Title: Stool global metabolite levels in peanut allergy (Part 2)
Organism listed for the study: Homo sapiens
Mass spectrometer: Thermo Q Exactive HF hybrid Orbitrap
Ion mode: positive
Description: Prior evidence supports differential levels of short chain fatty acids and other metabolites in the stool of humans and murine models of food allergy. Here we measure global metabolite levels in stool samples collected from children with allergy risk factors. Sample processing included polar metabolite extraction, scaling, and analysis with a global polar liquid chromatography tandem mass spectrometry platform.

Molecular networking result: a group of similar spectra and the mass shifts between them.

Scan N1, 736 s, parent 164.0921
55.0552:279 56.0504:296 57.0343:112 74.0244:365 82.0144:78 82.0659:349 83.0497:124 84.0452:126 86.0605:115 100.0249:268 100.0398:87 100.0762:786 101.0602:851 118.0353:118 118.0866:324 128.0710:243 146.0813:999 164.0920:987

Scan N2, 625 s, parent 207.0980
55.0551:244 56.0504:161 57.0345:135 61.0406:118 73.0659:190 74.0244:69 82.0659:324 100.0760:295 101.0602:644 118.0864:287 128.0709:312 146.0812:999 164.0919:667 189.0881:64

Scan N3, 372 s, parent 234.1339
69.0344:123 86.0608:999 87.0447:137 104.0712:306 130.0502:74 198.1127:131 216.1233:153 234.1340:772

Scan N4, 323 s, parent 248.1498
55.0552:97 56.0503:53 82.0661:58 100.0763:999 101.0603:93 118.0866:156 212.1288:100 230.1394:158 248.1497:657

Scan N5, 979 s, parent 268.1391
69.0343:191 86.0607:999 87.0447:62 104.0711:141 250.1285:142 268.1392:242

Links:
N3 to N5: +34.0052, +H2O2
N3 to N4: +14.0159, +CH2
N1 to N4: +84.0577, +C5H8O
N1 to N2: +43.0060, +CHNO

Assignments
N3: [M+H]+, C10H19NO5, CC(C)(CO)C(O)C(=O)NCCCC(=O)O, Hopantenic acid [level 2]
N5: Level 3: related to the [M+H]+ ion of Hopantenic acid, CC(C)(CO)C(O)C(=O)NCCCC(=O)O, with +H2O2 (+34.0055 Da). 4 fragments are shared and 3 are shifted. So [M+H]+ of C10H21NO7. Likely change: two hydroxyls across a double bond. The link is tentative.
N4: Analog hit: Hopantenic acid | CC(C)(CO)C(O)C(=O)NCCCC(=O)O | [M+H]+ | delta +14.0157 | +CH2. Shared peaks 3, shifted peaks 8. Likely C11H21NO5, observed as [M+H]+. Suggests one more CH2 (methylated form or homolog). The formula is firmer than the structure.
N1: Peaks explained: 146.0813 C6H12NO3+, 101.0602 C5H9O2+. Ion C6H14NO4+, likely [M+H]+ of C6H13NO4; structure open. Likely class: Carboxylic acids and derivatives. Estimated probability 0.99.
N2: Ion C7H15N2O5+, likely [M+H]+ of C7H14N2O5; structure open.
